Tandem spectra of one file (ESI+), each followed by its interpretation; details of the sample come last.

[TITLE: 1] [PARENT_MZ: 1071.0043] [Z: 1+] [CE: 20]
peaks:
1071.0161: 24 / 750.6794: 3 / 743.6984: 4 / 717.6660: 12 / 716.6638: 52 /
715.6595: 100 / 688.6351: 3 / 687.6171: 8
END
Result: C69H132NO6+; most likely C69H128O6 as [M+NH4]+. No structure assigned. Likely class: Glycerolipids. Confidence 0.98. Retention 738 s.
Peaks: m/z 1071.0161 precursor | m/z 716.6638 C47H88O4+• | m/z 715.6595 C47H87O4+

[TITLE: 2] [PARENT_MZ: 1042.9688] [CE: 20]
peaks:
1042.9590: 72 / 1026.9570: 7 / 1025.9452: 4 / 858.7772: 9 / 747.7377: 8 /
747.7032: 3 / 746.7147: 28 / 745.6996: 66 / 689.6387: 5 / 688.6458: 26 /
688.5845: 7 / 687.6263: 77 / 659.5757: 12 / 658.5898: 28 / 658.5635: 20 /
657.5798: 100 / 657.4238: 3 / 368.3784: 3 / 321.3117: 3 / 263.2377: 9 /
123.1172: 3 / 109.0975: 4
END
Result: Unassigned. Retention 721 s.

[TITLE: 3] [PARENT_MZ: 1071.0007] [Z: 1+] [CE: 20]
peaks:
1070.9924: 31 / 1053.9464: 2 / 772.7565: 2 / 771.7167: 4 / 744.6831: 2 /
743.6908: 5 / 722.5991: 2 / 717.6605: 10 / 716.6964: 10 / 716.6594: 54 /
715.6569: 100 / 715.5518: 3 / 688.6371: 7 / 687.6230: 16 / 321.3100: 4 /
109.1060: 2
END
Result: The ion is C69H132NO6+. Confidence 0.99. Retention 739 s.
Peaks: m/z 1070.9924 precursor | m/z 743.6908 C49H91O4+ | m/z 716.6594 C46H86NO4+ | m/z 715.6569 C47H87O4+

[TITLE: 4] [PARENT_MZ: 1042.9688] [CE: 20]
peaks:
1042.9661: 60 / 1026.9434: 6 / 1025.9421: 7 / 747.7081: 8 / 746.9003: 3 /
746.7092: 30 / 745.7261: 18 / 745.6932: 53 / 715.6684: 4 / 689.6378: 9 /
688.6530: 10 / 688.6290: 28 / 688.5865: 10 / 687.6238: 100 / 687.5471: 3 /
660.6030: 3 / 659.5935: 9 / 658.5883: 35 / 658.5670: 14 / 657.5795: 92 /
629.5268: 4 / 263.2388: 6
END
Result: No confident match or formula. Retention 721 s.

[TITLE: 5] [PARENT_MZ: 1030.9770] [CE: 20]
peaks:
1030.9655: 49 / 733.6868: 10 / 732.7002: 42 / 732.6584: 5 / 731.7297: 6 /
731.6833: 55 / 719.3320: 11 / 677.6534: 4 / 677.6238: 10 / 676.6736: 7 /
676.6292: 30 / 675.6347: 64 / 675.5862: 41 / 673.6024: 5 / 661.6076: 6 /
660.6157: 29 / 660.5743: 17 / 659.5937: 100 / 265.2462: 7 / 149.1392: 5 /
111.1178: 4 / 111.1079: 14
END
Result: Not annotated. Retention 726 s.

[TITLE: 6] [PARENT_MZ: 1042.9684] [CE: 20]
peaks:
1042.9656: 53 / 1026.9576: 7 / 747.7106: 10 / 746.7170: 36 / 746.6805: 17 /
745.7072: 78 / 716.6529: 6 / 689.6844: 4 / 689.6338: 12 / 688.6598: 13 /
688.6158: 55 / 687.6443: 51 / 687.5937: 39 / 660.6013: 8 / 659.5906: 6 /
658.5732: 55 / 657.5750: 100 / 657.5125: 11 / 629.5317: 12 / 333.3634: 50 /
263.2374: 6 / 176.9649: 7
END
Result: Not annotated. Retention 723 s.

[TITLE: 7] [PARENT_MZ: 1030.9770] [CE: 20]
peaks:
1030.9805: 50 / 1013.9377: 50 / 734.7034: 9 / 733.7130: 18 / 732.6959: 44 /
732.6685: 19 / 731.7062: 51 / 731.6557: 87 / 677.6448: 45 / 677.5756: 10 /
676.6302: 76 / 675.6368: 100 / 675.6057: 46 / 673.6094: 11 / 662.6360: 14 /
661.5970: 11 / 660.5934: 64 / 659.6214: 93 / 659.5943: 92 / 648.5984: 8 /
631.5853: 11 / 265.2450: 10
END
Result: Not annotated. Retention 726 s.

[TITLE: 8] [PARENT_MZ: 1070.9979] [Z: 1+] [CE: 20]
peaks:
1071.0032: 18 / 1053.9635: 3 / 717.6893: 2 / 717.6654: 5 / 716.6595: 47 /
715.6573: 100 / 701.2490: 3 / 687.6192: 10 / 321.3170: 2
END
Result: The ion is C69H132NO6+. Confidence 0.98. Retention 737 s.
Peaks: m/z 1071.0032 precursor | m/z 715.6573 C47H87O4+

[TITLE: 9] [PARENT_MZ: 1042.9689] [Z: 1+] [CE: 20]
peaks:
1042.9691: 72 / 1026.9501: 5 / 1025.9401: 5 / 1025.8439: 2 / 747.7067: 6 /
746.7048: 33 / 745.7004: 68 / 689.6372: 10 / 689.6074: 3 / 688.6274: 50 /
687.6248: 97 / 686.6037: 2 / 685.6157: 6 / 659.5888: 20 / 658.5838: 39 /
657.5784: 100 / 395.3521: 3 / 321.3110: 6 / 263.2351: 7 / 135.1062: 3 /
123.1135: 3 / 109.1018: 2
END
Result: The ion is C67H128NO6+. Likely class: Glycerolipids. Confidence 1.00. Retention 716 s.
Peaks: m/z 1042.9691 precursor | m/z 688.6274 C44H82NO4+ | m/z 687.6248 C45H83O4+ | m/z 685.6157 C45H81O4+ | m/z 659.5888 C42H77NO4+• | m/z 657.5784 C43H77O4+

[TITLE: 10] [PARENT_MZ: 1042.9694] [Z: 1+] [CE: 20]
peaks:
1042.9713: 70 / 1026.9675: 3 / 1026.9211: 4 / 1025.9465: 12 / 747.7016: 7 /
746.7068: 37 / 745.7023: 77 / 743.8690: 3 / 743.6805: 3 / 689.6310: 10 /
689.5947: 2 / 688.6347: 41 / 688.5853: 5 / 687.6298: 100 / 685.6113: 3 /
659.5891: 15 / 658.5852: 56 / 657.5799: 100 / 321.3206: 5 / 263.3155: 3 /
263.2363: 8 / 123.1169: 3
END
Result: The ion is C67H128NO6+. Likely class: Glycerolipids. Confidence 1.00. Retention 719 s.
Peaks: m/z 1042.9713 precursor | m/z 1025.9465 C67H125O6+ | m/z 689.6310 C44H83NO4+• | m/z 688.5853 C43H78NO5+ | m/z 687.6298 C45H83O4+ | m/z 657.5799 C43H77O4+ | m/z 263.2363 C18H31O+

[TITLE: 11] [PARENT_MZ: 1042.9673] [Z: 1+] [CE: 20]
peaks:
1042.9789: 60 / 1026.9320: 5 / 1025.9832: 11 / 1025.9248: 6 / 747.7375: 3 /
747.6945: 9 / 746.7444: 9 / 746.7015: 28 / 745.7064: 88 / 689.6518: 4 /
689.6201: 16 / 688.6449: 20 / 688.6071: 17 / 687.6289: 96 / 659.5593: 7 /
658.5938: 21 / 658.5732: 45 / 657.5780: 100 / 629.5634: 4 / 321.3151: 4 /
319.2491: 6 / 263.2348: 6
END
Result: The ion is C67H128NO6+. Confidence 0.98. Retention 722 s.
Peaks: m/z 1042.9789 precursor | m/z 746.7015 C48H92NO4+ | m/z 745.7064 C49H93O4+ | m/z 688.6449 C41H86NO6+ | m/z 687.6289 C45H83O4+ | m/z 659.5593 C42H75O5+ | m/z 658.5732 C42H76NO4+ | m/z 657.5780 C43H77O4+ | m/z 321.3151 C22H41O+ | m/z 319.2491 C17H35O5+

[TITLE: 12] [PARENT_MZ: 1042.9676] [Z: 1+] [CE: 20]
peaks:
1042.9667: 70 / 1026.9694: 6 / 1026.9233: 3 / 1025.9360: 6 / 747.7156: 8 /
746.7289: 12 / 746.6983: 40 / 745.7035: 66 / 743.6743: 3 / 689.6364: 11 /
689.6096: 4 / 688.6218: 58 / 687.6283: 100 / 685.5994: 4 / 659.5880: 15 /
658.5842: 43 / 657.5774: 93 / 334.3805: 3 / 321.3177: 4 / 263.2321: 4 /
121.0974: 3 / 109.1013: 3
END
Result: The ion is C67H128NO6+. Likely class: Glycerolipids. Confidence 1.00. Retention 717 s.
Peaks: m/z 1042.9667 precursor | m/z 746.6983 C48H92NO4+ | m/z 745.7035 C49H93O4+ | m/z 689.6096 C44H81O5+ | m/z 688.6218 C44H82NO4+ | m/z 687.6283 C45H83O4+

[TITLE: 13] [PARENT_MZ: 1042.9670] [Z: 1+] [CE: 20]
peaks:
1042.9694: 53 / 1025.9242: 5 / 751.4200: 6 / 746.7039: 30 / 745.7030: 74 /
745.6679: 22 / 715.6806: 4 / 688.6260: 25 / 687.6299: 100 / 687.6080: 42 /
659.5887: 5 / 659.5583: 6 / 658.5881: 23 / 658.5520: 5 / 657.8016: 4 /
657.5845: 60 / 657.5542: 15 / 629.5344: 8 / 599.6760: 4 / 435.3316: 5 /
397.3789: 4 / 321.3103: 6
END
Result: The ion is C67H128NO6+. Confidence 1.00. Retention 723 s.
Peaks: m/z 1042.9694 precursor | m/z 745.7030 C49H93O4+ | m/z 745.6679 C48H89O5+ | m/z 715.6806 C44H91O6+ | m/z 688.6260 C44H82NO4+ | m/z 687.6299 C45H83O4+ | m/z 659.5583 C42H75O5+ | m/z 657.5845 C43H77O4+

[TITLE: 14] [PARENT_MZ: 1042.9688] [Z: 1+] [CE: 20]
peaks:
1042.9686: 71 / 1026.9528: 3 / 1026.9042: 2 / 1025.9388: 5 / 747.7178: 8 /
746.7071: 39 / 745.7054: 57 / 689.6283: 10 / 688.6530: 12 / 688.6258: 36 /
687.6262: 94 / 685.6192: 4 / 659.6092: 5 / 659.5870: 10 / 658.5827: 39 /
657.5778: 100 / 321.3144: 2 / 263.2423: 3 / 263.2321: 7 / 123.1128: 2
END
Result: The ion is C67H128NO6+. Confidence 1.00. Retention 718 s.
Peaks: m/z 1042.9686 precursor | m/z 745.7054 C49H93O4+ | m/z 688.6258 C44H82NO4+ | m/z 687.6262 C45H83O4+ | m/z 657.5778 C43H77O4+

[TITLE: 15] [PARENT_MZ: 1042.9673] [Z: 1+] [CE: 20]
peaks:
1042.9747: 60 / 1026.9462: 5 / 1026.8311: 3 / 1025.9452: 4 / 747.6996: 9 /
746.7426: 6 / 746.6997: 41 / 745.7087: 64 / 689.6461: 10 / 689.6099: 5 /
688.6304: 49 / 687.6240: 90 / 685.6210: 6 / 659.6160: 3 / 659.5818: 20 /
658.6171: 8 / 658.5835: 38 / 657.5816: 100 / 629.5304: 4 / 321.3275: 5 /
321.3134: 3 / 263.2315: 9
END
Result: The ion is C67H128NO6+. Likely class: Glycerolipids. Confidence 1.00. Retention 720 s.
Peaks: m/z 1042.9747 precursor | m/z 1026.9462 C66H124NO6+ | m/z 1025.9452 C67H125O6+ | m/z 746.7426 C49H96NO3+ | m/z 746.6997 C48H92NO4+ | m/z 745.7087 C49H93O4+ | m/z 689.6461 C45H85O4+ | m/z 689.6099 C44H81O5+ | m/z 659.5818 C42H77NO4+• | m/z 658.6171 C43H80NO3+ | m/z 657.5816 C43H77O4+

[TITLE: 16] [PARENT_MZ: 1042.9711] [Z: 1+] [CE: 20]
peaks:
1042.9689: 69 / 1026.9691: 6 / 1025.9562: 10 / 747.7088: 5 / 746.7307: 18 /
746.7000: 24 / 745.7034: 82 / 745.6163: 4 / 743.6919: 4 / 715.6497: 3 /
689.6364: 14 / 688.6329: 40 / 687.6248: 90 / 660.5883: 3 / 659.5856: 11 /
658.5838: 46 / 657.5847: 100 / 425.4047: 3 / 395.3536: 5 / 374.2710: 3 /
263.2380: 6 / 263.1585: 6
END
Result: The ion is C67H128NO6+. Confidence 1.00. Retention 720 s.
Peaks: m/z 1042.9689 precursor | m/z 746.7000 C48H92NO4+ | m/z 745.7034 C49H93O4+ | m/z 688.6329 C45H84O4+• | m/z 687.6248 C45H83O4+ | m/z 657.5847 C43H77O4+ | m/z 395.3536 C25H47O3+ | m/z 263.2380 C18H31O+

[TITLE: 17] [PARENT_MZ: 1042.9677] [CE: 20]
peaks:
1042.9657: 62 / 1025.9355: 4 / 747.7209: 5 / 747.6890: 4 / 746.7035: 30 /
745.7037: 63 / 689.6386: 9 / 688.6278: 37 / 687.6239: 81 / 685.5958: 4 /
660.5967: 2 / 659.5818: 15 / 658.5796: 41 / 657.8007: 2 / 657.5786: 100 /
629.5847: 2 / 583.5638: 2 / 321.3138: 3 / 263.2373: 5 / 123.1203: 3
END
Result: No confident match or formula. Retention 718 s.

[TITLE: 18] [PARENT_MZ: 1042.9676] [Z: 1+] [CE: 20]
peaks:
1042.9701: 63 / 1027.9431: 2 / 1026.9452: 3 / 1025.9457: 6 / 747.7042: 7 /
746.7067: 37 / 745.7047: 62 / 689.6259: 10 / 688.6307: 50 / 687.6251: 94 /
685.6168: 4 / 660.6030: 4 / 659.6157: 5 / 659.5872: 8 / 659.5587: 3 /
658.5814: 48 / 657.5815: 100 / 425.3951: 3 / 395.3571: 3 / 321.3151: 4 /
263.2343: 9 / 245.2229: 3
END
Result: The ion is C67H128NO6+. Confidence 1.00. Retention 717 s.
Peaks: m/z 1042.9701 precursor | m/z 1025.9457 C67H125O6+ | m/z 746.7067 C48H92NO4+ | m/z 745.7047 C49H93O4+ | m/z 687.6251 C45H83O4+ | m/z 659.6157 C40H83O6+ | m/z 657.5815 C43H77O4+ | m/z 321.3151 C22H41O+

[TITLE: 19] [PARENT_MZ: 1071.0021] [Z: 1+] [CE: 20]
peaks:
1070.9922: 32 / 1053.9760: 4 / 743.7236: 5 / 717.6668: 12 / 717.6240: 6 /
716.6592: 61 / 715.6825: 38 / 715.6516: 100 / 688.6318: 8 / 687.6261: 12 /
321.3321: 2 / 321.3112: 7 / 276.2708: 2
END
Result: The ion is C69H132NO6+. Confidence 0.98. Retention 739 s.
Peaks: m/z 743.7236 C50H95O3+ | m/z 717.6668 C46H87NO4+• | m/z 716.6592 C46H86NO4+ | m/z 715.6825 C44H91O6+ | m/z 715.6516 C46H85NO4+• | m/z 687.6261 C45H83O4+

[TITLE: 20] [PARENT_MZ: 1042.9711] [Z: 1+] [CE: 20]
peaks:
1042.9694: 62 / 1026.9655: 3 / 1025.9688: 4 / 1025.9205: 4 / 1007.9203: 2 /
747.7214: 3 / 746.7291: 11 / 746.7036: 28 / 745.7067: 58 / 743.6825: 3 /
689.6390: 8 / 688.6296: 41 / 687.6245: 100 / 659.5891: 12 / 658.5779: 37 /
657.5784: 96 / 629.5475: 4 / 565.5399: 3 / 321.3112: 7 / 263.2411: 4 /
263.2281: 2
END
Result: The ion is C67H128NO6+. Likely class: Glycerolipids. Confidence 1.00. Retention 720 s.
Peaks: m/z 1042.9694 precursor | m/z 746.7036 C48H92NO4+ | m/z 745.7067 C49H93O4+ | m/z 687.6245 C45H83O4+ | m/z 658.5779 C42H76NO4+ | m/z 657.5784 C43H77O4+ | m/z 629.5475 C41H73O4+

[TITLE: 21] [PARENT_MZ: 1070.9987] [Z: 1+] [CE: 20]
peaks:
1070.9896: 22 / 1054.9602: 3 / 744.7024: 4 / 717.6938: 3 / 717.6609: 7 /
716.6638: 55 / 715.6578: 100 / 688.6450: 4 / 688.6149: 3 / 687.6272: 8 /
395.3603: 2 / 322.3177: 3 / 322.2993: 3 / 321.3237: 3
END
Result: C69H132NO6+; most likely C69H128O6 as [M+NH4]+. No structure assigned. Confidence 0.95. Retention 737 s.
Peaks: m/z 716.6638 C47H88O4+• | m/z 715.6578 C47H87O4+ | m/z 687.6272 C45H83O4+

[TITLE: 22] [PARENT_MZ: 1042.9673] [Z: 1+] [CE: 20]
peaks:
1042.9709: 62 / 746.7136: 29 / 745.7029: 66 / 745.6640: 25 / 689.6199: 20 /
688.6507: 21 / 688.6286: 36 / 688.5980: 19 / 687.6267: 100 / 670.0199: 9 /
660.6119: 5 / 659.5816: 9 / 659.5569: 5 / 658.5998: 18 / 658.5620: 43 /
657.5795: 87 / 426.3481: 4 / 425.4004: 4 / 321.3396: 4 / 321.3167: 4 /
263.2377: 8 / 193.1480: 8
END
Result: C67H128NO6+; most likely C67H124O6 as [M+NH4]+. No structure assigned. Likely class: Glycerolipids. Confidence 0.90. Retention 722 s.
Peaks: m/z 1042.9709 precursor | m/z 745.7029 C49H93O4+ | m/z 688.5980 C44H80O5+• | m/z 687.6267 C45H83O4+ | m/z 660.6119 C39H82NO6+ | m/z 659.5569 C42H75O5+ | m/z 658.5998 C39H80NO6+ | m/z 657.5795 C43H77O4+ | m/z 425.4004 C27H53O3+ | m/z 321.3167 C22H41O+ | m/z 263.2377 C18H31O+

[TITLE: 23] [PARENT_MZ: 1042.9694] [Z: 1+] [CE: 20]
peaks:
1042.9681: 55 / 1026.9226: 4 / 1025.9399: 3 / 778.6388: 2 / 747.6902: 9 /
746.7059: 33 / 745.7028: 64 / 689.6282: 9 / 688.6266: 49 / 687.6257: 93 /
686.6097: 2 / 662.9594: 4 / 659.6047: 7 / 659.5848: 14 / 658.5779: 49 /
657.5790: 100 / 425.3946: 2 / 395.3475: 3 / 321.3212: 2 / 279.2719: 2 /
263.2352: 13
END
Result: The ion is C67H128NO6+. Confidence 1.00. Retention 719 s.
Peaks: m/z 1042.9681 precursor | m/z 747.6902 C48H91O5+ | m/z 746.7059 C48H92NO4+ | m/z 745.7028 C49H93O4+ | m/z 688.6266 C44H82NO4+ | m/z 687.6257 C45H83O4+ | m/z 658.5779 C42H76NO4+ | m/z 657.5790 C43H77O4+

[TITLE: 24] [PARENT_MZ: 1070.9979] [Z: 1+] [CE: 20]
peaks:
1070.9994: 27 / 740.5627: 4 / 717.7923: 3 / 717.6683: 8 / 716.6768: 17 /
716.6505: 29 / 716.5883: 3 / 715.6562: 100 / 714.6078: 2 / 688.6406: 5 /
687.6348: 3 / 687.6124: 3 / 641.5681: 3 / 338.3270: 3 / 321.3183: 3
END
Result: C69H132NO6+; most likely C69H128O6 as [M+NH4]+. No structure assigned. Likely class: Glycerolipids. Confidence 0.95. Retention 737 s.
Peaks: m/z 1070.9994 precursor | m/z 716.6768 C43H90NO6+ | m/z 715.6562 C47H87O4+

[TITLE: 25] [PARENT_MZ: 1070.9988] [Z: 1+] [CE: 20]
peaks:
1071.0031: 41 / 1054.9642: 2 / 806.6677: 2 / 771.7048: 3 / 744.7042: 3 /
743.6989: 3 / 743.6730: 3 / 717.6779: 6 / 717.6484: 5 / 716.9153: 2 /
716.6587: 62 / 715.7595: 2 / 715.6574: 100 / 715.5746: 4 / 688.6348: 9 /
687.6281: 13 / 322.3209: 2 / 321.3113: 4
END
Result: The ion is C69H132NO6+. Confidence 0.99. Retention 739 s.
Peaks: m/z 1071.0031 precursor | m/z 717.6779 C47H89O4+ | m/z 716.6587 C46H86NO4+ | m/z 715.6574 C47H87O4+ | m/z 687.6281 C45H83O4+

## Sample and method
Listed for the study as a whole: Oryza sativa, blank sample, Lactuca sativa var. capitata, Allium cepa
Mass spectrometer: Waters Xevo G2 Q-Tof
Run details: organism: Brassica napus; tissue: seed
Data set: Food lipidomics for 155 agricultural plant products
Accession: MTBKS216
